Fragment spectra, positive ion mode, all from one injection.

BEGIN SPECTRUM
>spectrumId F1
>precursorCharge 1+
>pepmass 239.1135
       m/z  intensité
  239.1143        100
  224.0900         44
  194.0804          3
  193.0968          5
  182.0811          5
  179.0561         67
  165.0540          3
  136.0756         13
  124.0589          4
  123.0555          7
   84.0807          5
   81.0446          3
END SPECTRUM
Ion C10H15N4O3+, likely [M+H]+ of C10H14N4O3; structure open. Estimated probability 0.78. RT = 68 s.
Chance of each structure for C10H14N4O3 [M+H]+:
- CC1=Nc2c([nH]c(=O)[nH]c2=O)N(CCO)C1C (10%)
- none of these (90%)
Peaks:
- 81.0446: C4H5N2+
- 84.0807: C5H10N+
- 123.0555: C6H7N2O+
- 136.0756: C8H10NO+
- 179.0561: C7H7N4O2+ (loss of C3H8O)
- 182.0811: C9H12NO3+ (loss of CH3N3)
- 224.0900: C9H12N4O3+•
- 239.1143: C10H15N4O3+ (precursor)

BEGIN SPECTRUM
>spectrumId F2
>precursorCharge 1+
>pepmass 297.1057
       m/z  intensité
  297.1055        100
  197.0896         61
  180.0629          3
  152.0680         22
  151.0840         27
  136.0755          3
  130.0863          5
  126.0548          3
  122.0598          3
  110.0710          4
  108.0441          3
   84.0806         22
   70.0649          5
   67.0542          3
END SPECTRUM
Ion C11H18N2NaO6+, likely [M+Na]+ of C11H18N2O6; structure open. Estimated probability 0.91. RT = 69 s.
Peaks:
- 67.0542: C5H7+
- 70.0649: C4H8N+
- 84.0806: C5H10N+
- 108.0441: C6H6NO+
- 122.0598: C7H8NO+
- 126.0548: C6H8NO2+
- 130.0863: C6H12NO2+
- 136.0755: C8H10NO+
- 151.0840: C6H12N2NaO+
- 152.0680: C6H11NNaO2+
- 180.0629: C7H11NNaO3+
- 197.0896: C7H14N2NaO3+
- 297.1055: C11H18N2NaO6+ (precursor)

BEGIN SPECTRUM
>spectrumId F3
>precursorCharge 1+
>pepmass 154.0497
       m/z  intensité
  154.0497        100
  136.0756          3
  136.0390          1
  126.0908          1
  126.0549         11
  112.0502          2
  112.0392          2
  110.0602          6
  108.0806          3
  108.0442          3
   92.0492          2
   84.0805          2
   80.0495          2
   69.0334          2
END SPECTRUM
Ion C7H8NO3+, likely [M+H]+ of C7H7NO3; structure open. Estimated probability 0.83. RT = 86 s.
Peaks:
- 69.0334: C4H5O+ (loss of C3H3NO2)
- 80.0495: C5H6N+ (loss of C2H2O3)
- 92.0492: C6H6N+ (loss of CH2O3)
- 108.0442: C6H6NO+ (loss of CH2O2)
- 110.0602: C6H8NO+ (loss of CO2)
- 112.0392: C5H6NO2+ (loss of C2H2O)
- 126.0549: C6H8NO2+ (loss of CO)
- 136.0390: C7H6NO2+ (loss of H2O)
- 154.0497: C7H8NO3+ (precursor)

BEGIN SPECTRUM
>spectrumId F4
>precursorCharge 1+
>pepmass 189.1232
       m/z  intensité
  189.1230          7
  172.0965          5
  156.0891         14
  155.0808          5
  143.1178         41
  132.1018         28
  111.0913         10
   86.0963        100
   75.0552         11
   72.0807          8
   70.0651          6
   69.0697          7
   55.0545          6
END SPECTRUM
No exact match. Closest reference: Gly-Val, CC(C)C(NC(=O)CN)C(=O)O ([M+H]+ 175.1077), shifted by +14.0157 (+CH2). Formula C8H16N2O3, [M+H]+. Treat the relationship as a lead only. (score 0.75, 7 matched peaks). RT = 110 s.
Peaks:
- 55.0545: C4H7+
- 69.0697: C5H9+
- 70.0651: C4H8N+
- 72.0807: C4H10N+
- 86.0963: C5H12N+
- 132.1018: C6H14NO2+ (loss of C2H3NO)
- 143.1178: C7H15N2O+ (loss of CH2O2)
- 189.1230: C8H17N2O3+ (precursor)

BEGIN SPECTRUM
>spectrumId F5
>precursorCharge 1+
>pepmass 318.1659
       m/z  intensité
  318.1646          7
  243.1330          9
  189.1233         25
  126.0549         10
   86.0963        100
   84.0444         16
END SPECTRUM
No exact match. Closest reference: gamma-Glutamylleucine, CC(C)CC(N=C(O)CCC(N)C(=O)O)C(=O)O ([M+H]+ 261.1445), shifted by +57.0215 (+C2H3NO). That gives C13H23N3O6 ([M+H]+). Treat the relationship as a lead only. RT = 182 s.
Peaks:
- 84.0444: C4H6NO+
- 86.0963: C5H12N+
- 189.1233: C8H17N2O3+
- 243.1330: C11H19N2O4+ (loss of C2H5NO2)
- 318.1646: C13H24N3O6+ (precursor)

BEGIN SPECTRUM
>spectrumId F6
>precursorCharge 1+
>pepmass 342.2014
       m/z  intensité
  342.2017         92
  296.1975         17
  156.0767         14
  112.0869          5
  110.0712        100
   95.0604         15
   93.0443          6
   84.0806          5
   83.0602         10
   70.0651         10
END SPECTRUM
Ion C16H28N3O5+, likely [M+H]+ of C16H27N3O5; structure open. Likely class: Carboxylic acids and derivatives. Estimated probability 0.88. RT = 183 s.
Chance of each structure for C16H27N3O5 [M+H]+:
- O=C(CC(O)CCCCCCCO)NC(Cc1cnc[nH]1)C(=O)O (in silico) (16%)
- none of these (84%)
Peaks:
- 70.0651: C4H8N+
- 83.0602: C4H7N2+
- 84.0806: C5H10N+
- 93.0443: C5H5N2+
- 95.0604: C5H7N2+
- 110.0712: C5H8N3+
- 112.0869: C5H10N3+
- 156.0767: C6H10N3O2+
- 296.1975: C15H26N3O3+ (loss of CH2O2)
- 342.2017: C16H28N3O5+ (precursor)

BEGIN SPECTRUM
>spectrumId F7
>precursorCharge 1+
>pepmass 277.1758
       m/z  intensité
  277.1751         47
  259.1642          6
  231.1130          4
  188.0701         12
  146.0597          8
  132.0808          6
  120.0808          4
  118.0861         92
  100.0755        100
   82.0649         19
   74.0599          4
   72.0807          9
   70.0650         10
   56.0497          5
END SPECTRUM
Ion C12H25N2O5+, likely [M+H]+ of C12H24N2O5; structure open. Estimated probability 0.97. RT = 186 s.
Peaks:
- 56.0497: C3H6N+
- 70.0650: C4H8N+
- 72.0807: C4H10N+
- 74.0599: C3H8NO+
- 82.0649: C5H8N+
- 100.0755: C5H10NO+
- 118.0861: C5H12NO2+
- 120.0808: C8H10N+
- 132.0808: C9H10N+
- 146.0597: C9H8NO+
- 259.1642: C12H23N2O4+ (loss of H2O)
- 277.1751: C12H25N2O5+ (precursor)

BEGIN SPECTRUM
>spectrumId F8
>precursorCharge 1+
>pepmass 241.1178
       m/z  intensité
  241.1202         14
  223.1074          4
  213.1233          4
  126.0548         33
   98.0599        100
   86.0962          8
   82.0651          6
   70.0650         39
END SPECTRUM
Ion C11H17N2O4+, likely [M+H]+ of C11H16N2O4; structure open. Estimated probability 0.84. RT = 196 s.
Chance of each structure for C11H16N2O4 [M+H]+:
- O=CN1CCCC1C(=O)N1CCCC1C(=O)O (in silico) (17%)
- O=C(O)C1CCCN1C(=O)CN1CCCC1=O (3%)
- none of these (80%)
Peaks:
- 70.0650: C4H8N+
- 82.0651: C5H8N+
- 86.0962: C5H12N+
- 98.0599: C5H8NO+
- 126.0548: C6H8NO2+
- 213.1233: C10H17N2O3+ (loss of CO)
- 223.1074: C11H15N2O3+ (loss of H2O)
- 241.1202: C11H17N2O4+ (precursor)

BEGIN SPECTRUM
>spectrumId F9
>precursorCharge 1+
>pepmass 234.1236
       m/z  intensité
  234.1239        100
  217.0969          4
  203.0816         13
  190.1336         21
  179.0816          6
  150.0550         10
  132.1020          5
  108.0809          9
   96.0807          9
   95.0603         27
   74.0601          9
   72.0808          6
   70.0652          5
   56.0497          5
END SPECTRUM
Tentative composition C12H16N3O2+. Estimated probability 0.86. RT = 202 s.
Peaks:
- 56.0497: C3H6N+
- 70.0652: C4H8N+
- 72.0808: C4H10N+
- 74.0601: C3H8NO+
- 95.0603: C5H7N2+
- 96.0807: C6H10N+
- 108.0809: C7H10N+
- 150.0550: C8H8NO2+ (loss of C4H8N2)
- 179.0816: C9H11N2O2+ (loss of C3H5N)
- 190.1336: C11H16N3+ (loss of CO2)
- 203.0816: C11H11N2O2+ (loss of CH5N)
- 217.0969: C12H13N2O2+ (loss of NH3)
- 234.1239: C12H16N3O2+ (precursor)

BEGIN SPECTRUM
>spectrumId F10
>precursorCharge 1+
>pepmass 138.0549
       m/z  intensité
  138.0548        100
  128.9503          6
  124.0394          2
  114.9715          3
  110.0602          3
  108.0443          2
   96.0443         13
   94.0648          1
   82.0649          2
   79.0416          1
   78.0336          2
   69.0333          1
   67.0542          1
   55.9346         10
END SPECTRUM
Ion formula C7H8NO2+; adduct and structure open. Likely class: Pyridines and derivatives. Estimated probability 1.00. RT = 210 s.
Peaks:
- 67.0542: C5H7+ (loss of C2HNO2)
- 69.0333: C4H5O+ (loss of C3H3NO)
- 78.0336: C5H4N+ (loss of C2H4O2)
- 79.0416: C5H5N+•
- 82.0649: C5H8N+ (loss of C2O2)
- 94.0648: C6H8N+ (loss of CO2)
- 96.0443: C5H6NO+ (loss of C2H2O)
- 108.0443: C6H6NO+ (loss of CH2O)
- 110.0602: C6H8NO+ (loss of CO)
- 124.0394: C6H6NO2+ (loss of CH2)
- 138.0548: C7H8NO2+ (precursor)

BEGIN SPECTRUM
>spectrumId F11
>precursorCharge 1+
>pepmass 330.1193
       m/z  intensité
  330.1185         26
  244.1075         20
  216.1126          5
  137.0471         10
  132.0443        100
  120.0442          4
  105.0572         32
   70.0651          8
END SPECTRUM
Tentative composition C15H16N5O4+. Estimated probability 0.77. RT = 213 s.
Peaks:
- 70.0651: C4H8N+
- 105.0572: C7H7N+•
- 120.0442: C7H6NO+
- 132.0443: C8H6NO+
- 216.1126: C12H14N3O+
- 244.1075: C13H14N3O2+ (loss of C2H2N2O2)
- 330.1185: C15H16N5O4+ (precursor)

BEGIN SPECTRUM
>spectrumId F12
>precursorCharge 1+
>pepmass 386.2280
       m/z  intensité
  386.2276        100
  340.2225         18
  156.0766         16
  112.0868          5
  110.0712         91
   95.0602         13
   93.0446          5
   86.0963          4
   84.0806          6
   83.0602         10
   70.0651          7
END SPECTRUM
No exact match. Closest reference: a known compound, CCC(C)C(C)NC(Cc1cnc[nH]1)C(=O)O ([M+H]+ 240.1707), shifted by +146.0579 (+C6H10O4). So [M+H]+ of C18H31N3O6. The scaffold is a hypothesis. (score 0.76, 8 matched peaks). RT = 214 s.
Peaks:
- 83.0602: C4H7N2+
- 95.0602: C5H7N2+
- 110.0712: C5H8N3+
- 112.0868: C5H10N3+
- 156.0766: C6H10N3O2+
- 340.2225: C17H30N3O4+ (loss of CH2O2)
- 386.2276: C18H32N3O6+ (precursor)

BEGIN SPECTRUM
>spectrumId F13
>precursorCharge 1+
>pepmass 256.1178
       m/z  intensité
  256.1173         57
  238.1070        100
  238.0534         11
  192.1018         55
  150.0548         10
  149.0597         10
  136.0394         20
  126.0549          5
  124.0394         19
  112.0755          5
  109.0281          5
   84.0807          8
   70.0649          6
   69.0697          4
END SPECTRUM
Ion C12H18NO5+, likely [M+H]+ of C12H17NO5; structure open. Estimated probability 0.96. RT = 215 s.
Peaks:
- 69.0697: C5H9+
- 70.0649: C4H8N+
- 84.0807: C5H10N+
- 109.0281: C6H5O2+
- 112.0755: C6H10NO+
- 124.0394: C6H6NO2+
- 126.0549: C6H8NO2+
- 136.0394: C7H6NO2+
- 149.0597: C9H9O2+
- 150.0548: C8H8NO2+
- 192.1018: C11H14NO2+ (loss of CH2O2 + H2O)
- 238.1070: C12H16NO4+ (loss of H2O)
- 256.1173: C12H18NO5+ (precursor)

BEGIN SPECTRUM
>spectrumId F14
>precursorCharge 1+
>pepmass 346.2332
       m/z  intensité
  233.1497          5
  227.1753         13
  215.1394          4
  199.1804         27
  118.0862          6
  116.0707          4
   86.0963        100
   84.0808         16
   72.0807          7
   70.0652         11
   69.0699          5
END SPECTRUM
Ion C16H32N3O5+, likely [M+H]+ of C16H31N3O5; structure open. Estimated probability 0.96. RT = 218 s.
Peaks:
- 69.0699: C5H9+
- 70.0652: C4H8N+
- 72.0807: C4H10N+
- 84.0808: C5H10N+
- 86.0963: C5H12N+
- 116.0707: C5H10NO2+
- 118.0862: C5H12NO2+
- 199.1804: C11H23N2O+
- 215.1394: C10H19N2O3+
- 227.1753: C12H23N2O2+
- 233.1497: C10H21N2O4+

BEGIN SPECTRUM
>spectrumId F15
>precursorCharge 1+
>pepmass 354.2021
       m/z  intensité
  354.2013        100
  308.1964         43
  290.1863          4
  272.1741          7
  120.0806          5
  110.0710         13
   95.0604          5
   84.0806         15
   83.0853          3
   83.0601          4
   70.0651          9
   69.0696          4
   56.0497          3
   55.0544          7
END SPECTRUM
Ion C17H28N3O5+, likely [M+H]+ of C17H27N3O5; structure open. Estimated probability 0.90. RT = 224 s.
Chance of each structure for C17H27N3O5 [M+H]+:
- O=C(O)CCCCCCCCCC(=O)NC(Cc1cnc[nH]1)C(=O)O (in silico) (18%)
- CCCCCC1OC(O)CC1n1cnc(CC(NC(C)=O)C(=O)O)c1 (10%)
- none of these (72%)
Peaks:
- 55.0544: C4H7+
- 56.0497: C3H6N+
- 69.0696: C5H9+
- 70.0651: C4H8N+
- 83.0601: C4H7N2+
- 83.0853: C6H11+
- 84.0806: C5H10N+
- 95.0604: C5H7N2+
- 110.0710: C5H8N3+
- 120.0806: C8H10N+
- 290.1863: C16H24N3O2+ (loss of CH2O2 + H2O)
- 308.1964: C16H26N3O3+ (loss of CH2O2)
- 354.2013: C17H28N3O5+ (precursor)

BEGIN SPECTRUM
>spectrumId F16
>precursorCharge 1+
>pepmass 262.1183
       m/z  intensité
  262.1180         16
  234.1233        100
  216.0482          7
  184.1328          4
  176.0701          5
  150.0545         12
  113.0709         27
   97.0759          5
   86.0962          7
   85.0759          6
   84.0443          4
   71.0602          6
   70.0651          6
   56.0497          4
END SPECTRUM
Ion C13H16N3O3+, likely [M+H]+ of C13H15N3O3; structure open. Estimated probability 0.98. RT = 225 s.
Peaks:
- 56.0497: C3H6N+
- 70.0651: C4H8N+
- 71.0602: C3H7N2+
- 84.0443: C4H6NO+
- 85.0759: C4H9N2+
- 86.0962: C5H12N+
- 97.0759: C5H9N2+
- 113.0709: C5H9N2O+
- 150.0545: C8H8NO2+
- 176.0701: C10H10NO2+ (loss of C3H6N2O)
- 234.1233: C12H16N3O2+ (loss of CO)
- 262.1180: C13H16N3O3+ (precursor)

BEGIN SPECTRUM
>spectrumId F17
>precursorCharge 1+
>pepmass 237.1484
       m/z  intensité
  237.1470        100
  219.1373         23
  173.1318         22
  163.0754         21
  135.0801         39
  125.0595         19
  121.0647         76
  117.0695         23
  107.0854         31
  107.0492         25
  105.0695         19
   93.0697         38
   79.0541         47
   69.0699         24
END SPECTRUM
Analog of Jasmonic acid (CCC=CCC1C(=O)CCC1CC(=O)O); mass difference +26.0157, +C2H2. That gives C14H20O3 ([M+H]+). The scaffold is a hypothesis. RT = 229 s.
Peaks:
- 69.0699: C5H9+
- 79.0541: C6H7+
- 93.0697: C7H9+
- 105.0695: C8H9+
- 107.0492: C7H7O+
- 107.0854: C8H11+
- 117.0695: C9H9+
- 121.0647: C8H9O+
- 125.0595: C7H9O2+
- 135.0801: C9H11O+
- 163.0754: C10H11O2+ (loss of C4H10O)
- 173.1318: C13H17+ (loss of CH2O2 + H2O)
- 237.1470: C14H21O3+ (precursor)

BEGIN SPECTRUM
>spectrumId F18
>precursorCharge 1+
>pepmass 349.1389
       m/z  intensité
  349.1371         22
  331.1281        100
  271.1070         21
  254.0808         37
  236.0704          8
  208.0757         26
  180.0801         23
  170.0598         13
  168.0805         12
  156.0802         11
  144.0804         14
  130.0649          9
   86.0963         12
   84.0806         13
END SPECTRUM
Ion C17H21N2O6+, likely [M+H]+ of C17H20N2O6; structure open. Estimated probability 0.88. RT = 230 s.
Peaks:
- 84.0806: C5H10N+
- 86.0963: C5H12N+
- 130.0649: C9H8N+
- 144.0804: C10H10N+
- 156.0802: C11H10N+
- 168.0805: C12H10N+
- 170.0598: C11H8NO+
- 180.0801: C13H10N+
- 208.0757: C14H10NO+
- 236.0704: C15H10NO2+
- 254.0808: C15H12NO3+ (loss of C2H9NO3)
- 271.1070: C15H15N2O3+ (loss of C2H6O3)
- 331.1281: C17H19N2O5+ (loss of H2O)
- 349.1371: C17H21N2O6+ (precursor)

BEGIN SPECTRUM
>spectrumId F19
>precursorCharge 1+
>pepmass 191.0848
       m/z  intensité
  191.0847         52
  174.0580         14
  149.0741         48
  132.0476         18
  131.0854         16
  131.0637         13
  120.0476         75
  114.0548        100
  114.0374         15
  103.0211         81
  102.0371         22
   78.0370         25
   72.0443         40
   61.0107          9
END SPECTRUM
Ion formula C7H15N2O2S+; adduct and structure open. Likely class: Carboxylic acids and derivatives. Estimated probability 1.00. RT = 242 s.
Peaks:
- 61.0107: C2H5S+
- 72.0443: C3H6NO+
- 78.0370: C2H8NS+
- 102.0371: C4H8NS+ (loss of C3H7NO2)
- 103.0211: C4H7OS+ (loss of C3H8N2O)
- 114.0374: C5H8NS+ (loss of C2H7NO2)
- 114.0548: C5H8NO2+ (loss of C2H7NS)
- 120.0476: C4H10NOS+ (loss of C3H5NO)
- 131.0637: C5H11N2S+ (loss of C2H4O2)
- 132.0476: C5H10NOS+ (loss of C2H5NO)
- 149.0741: C5H13N2OS+ (loss of C2H2O)
- 174.0580: C7H12NO2S+ (loss of NH3)
- 191.0847: C7H15N2O2S+ (precursor)

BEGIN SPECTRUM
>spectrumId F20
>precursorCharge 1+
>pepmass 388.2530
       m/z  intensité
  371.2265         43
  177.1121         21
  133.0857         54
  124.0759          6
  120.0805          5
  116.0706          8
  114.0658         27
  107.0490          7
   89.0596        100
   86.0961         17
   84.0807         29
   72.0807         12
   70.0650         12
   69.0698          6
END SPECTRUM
Ion formula C16H38NO9+; adduct and structure open. Estimated probability 0.99. RT = 242 s.
Peaks:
- 69.0698: C5H9+
- 89.0596: C4H9O2+
- 107.0490: C7H7O+
- 133.0857: C6H13O3+
- 177.1121: C8H17O4+
- 371.2265: C16H35O9+ (loss of NH3)

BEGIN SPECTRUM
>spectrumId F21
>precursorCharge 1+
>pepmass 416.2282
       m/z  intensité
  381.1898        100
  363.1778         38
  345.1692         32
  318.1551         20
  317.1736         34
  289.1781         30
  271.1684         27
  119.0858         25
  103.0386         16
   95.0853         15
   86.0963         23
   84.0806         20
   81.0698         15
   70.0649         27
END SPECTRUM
Ion formula C20H34NO8+; adduct and structure open. Estimated probability 0.91. RT = 243 s.
Peaks:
- 81.0698: C6H9+
- 95.0853: C7H11+
- 103.0386: C4H7O3+
- 119.0858: C9H11+
- 271.1684: C18H23O2+
- 317.1736: C19H25O4+ (loss of CH9NO4)
- 318.1551: C14H24NO7+ (loss of C6H10O)
- 345.1692: C20H25O5+ (loss of H9NO3)
- 381.1898: C20H29O7+ (loss of H2O + NH3)

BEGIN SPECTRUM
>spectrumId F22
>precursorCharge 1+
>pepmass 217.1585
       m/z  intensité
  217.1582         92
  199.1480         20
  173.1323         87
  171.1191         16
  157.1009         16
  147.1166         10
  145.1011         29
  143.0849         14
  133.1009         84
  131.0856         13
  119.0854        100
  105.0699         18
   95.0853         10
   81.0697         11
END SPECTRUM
Ion formula C15H21O+; adduct and structure open. Estimated probability 1.00. RT = 247 s.
Peaks:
- 81.0697: C6H9+
- 95.0853: C7H11+
- 105.0699: C8H9+
- 119.0854: C9H11+ (loss of C6H10O)
- 131.0856: C10H11+ (loss of C5H10O)
- 133.1009: C10H13+ (loss of C5H8O)
- 143.0849: C11H11+ (loss of C4H10O)
- 145.1011: C11H13+ (loss of C4H8O)
- 147.1166: C11H15+ (loss of C4H6O)
- 157.1009: C12H13+ (loss of C3H8O)
- 173.1323: C13H17+ (loss of C2H4O)
- 199.1480: C15H19+ (loss of H2O)
- 217.1582: C15H21O+ (precursor)

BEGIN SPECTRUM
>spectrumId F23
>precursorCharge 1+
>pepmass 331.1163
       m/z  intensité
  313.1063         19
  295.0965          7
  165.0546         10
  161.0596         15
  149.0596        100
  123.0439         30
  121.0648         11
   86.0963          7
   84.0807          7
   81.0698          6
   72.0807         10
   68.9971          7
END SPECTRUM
Ion C18H19O6+, likely [M+H]+ of C18H18O6; structure open. Estimated probability 0.95. RT = 252 s.
Chance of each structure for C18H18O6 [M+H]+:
- 3,4-bis[(3,4-dihydroxyphenyl)methyl]oxolan-2-one, O=C1OCC(Cc2ccc(O)c(O)c2)C1Cc1ccc(O)c(O)c1 (13%)
- O=C1OCC(Cc2cc(O)cc(O)c2)C1Cc1cc(O)cc(O)c1 (in silico) (6%)
- none of these (81%)
Peaks:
- 68.9971: C3HO2+
- 81.0698: C6H9+
- 121.0648: C8H9O+
- 123.0439: C7H7O2+
- 149.0596: C9H9O2+
- 161.0596: C10H9O2+
- 165.0546: C9H9O3+
- 295.0965: C18H15O4+ (loss of 2 H2O)
- 313.1063: C18H17O5+ (loss of H2O)

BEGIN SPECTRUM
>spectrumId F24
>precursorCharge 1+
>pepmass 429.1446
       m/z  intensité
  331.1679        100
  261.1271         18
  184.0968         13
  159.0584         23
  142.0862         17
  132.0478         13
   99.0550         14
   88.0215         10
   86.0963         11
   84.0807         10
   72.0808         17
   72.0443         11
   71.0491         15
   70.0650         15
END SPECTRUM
Ion C15H30N2O8PS+, likely [M+H]+ of C15H29N2O8PS; structure open. Likely class: Carboxylic acids and derivatives. Estimated probability 0.95. RT = 266 s.
Chance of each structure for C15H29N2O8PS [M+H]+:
- butanoyl-4'-phosphopantetheine, CCCC(=O)SCCNC(=O)CCNC(=O)C(O)C(C)(C)COP(=O)(O)O (48%)
- none of these (52%)
Peaks:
- 70.0650: C4H8N+
- 71.0491: C4H7O+
- 72.0443: C3H6NO+
- 72.0808: C4H10N+
- 84.0807: C5H10N+
- 86.0963: C5H12N+
- 88.0215: C3H6NS+
- 99.0550: C4H7N2O+
- 132.0478: C5H10NOS+
- 142.0862: C7H12NO2+
- 159.0584: C6H11N2OS+
- 184.0968: C9H14NO3+
- 261.1271: C11H21N2O3S+
- 331.1679: C15H27N2O4S+ (loss of H3PO4)

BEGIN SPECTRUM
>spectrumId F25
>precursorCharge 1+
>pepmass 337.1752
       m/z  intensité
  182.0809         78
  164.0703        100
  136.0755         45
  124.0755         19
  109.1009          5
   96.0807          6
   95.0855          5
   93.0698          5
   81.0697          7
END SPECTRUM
Ion formula C17H25N2O5+; adduct and structure open. Another ion of the same compound would help confirm this. Estimated probability 0.91. RT = 279 s.
Peaks:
- 81.0697: C6H9+
- 93.0698: C7H9+
- 95.0855: C7H11+
- 96.0807: C6H10N+
- 109.1009: C8H13+
- 124.0755: C7H10NO+
- 136.0755: C8H10NO+
- 164.0703: C9H10NO2+
- 182.0809: C9H12NO3+

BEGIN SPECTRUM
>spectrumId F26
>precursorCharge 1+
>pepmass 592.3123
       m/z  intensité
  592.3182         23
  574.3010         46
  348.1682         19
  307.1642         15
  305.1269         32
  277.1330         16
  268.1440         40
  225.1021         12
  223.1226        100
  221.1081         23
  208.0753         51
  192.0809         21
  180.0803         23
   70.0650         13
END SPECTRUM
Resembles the [M+H]+ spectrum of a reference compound (CCC(C)C1C(=O)N2CCCC2C2(O)OC(NC(=O)C3C=C4c5cccc6[nH]cc(c56)CC4N(C)C3)(C(C)C)C(=O)N12, m/z 576.3180); the precursor differs by +O. That gives C32H41N5O6 ([M+H]+). Treat the relationship as a lead only. RT = 280 s.
Peaks:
- 70.0650: C4H8N+
- 180.0803: C13H10N+
- 192.0809: C14H10N+
- 208.0753: C14H10NO+
- 223.1226: C15H15N2+
- 225.1021: C14H13N2O+
- 268.1440: C16H18N3O+
- 277.1330: C18H17N2O+
- 307.1642: C16H23N2O4+
- 348.1682: C18H24N2O5+•
- 592.3182: C32H42N5O6+ (precursor)

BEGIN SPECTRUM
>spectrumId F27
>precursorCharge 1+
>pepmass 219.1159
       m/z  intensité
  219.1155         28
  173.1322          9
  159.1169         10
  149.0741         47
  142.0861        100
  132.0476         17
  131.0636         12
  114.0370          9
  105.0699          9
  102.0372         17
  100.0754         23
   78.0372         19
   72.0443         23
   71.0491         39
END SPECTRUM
Ion C9H19N2O2S+, likely [M+H]+ of C9H18N2O2S; structure open. Likely class: Carboxylic acids and derivatives. Estimated probability 0.94. RT = 287 s.
Chance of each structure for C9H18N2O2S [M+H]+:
- CC(C)C(=O)NCCC(=O)NCCS (in silico) (16%)
- N-[3-oxo-3-(2-sulfanylethylamino)propyl]butanamide, CCCC(=O)NCCC(=O)NCCS (8%)
- none of these (76%)
Peaks:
- 71.0491: C4H7O+
- 72.0443: C3H6NO+
- 78.0372: C2H8NS+
- 100.0754: C5H10NO+
- 102.0372: C4H8NS+
- 105.0699: C8H9+
- 114.0370: C5H8NS+
- 131.0636: C5H11N2S+ (loss of C4H8O2)
- 132.0476: C5H10NOS+ (loss of C4H9NO)
- 142.0861: C7H12NO2+ (loss of C2H7NS)
- 149.0741: C5H13N2OS+ (loss of C4H6O)
- 219.1155: C9H19N2O2S+ (precursor)

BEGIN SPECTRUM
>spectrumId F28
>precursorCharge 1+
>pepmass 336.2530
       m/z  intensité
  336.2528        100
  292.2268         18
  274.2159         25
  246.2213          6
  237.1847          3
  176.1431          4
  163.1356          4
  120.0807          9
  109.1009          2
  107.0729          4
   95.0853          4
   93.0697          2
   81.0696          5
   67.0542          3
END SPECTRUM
Ion formula C20H34NO3+; adduct and structure open. Estimated probability 0.99. RT = 290 s.
Peaks:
- 67.0542: C5H7+
- 81.0696: C6H9+
- 93.0697: C7H9+
- 95.0853: C7H11+
- 107.0729: C7H9N+•
- 109.1009: C8H13+
- 120.0807: C8H10N+
- 163.1356: C11H17N+•
- 176.1431: C12H18N+
- 237.1847: C15H25O2+ (loss of C5H9NO)
- 246.2213: C17H28N+ (loss of C3H6O3)
- 274.2159: C18H28NO+ (loss of C2H6O2)
- 292.2268: C18H30NO2+ (loss of C2H4O)
- 336.2528: C20H34NO3+ (precursor)

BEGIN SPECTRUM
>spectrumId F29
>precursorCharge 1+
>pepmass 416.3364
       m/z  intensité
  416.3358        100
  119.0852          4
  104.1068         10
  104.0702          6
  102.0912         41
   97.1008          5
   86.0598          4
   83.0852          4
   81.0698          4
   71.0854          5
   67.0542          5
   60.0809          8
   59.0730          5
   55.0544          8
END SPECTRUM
Tentative composition C23H46NO5+. Estimated probability 0.85. RT = 298 s.
Peaks:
- 55.0544: C4H7+
- 60.0809: C3H10N+
- 67.0542: C5H7+
- 71.0854: C5H11+
- 81.0698: C6H9+
- 83.0852: C6H11+
- 86.0598: C4H8NO+
- 97.1008: C7H13+
- 102.0912: C5H12NO+
- 104.0702: C4H10NO2+
- 104.1068: C5H14NO+
- 119.0852: C9H11+
- 416.3358: C23H46NO5+ (precursor)

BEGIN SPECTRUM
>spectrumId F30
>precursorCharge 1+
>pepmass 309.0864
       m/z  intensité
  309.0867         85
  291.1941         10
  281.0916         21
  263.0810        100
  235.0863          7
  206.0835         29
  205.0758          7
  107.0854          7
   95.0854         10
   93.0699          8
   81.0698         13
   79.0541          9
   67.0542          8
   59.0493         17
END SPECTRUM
Ion formula C17H13N2O4+; adduct and structure open. Estimated probability 1.00. RT = 305 s.
Peaks:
- 67.0542: C5H7+
- 79.0541: C6H7+
- 205.0758: C14H9N2+
- 206.0835: C14H10N2+•
- 235.0863: C15H11N2O+ (loss of C2H2O3)
- 263.0810: C16H11N2O2+ (loss of CH2O2)
- 281.0916: C16H13N2O3+ (loss of CO)
- 309.0867: C17H13N2O4+ (precursor)

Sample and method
Organism or sample type: Mus musculus
Mass spectrometer: Q Exactive
Run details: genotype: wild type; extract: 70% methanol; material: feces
Study: BAAT knockout mouse metabolome
MassIVE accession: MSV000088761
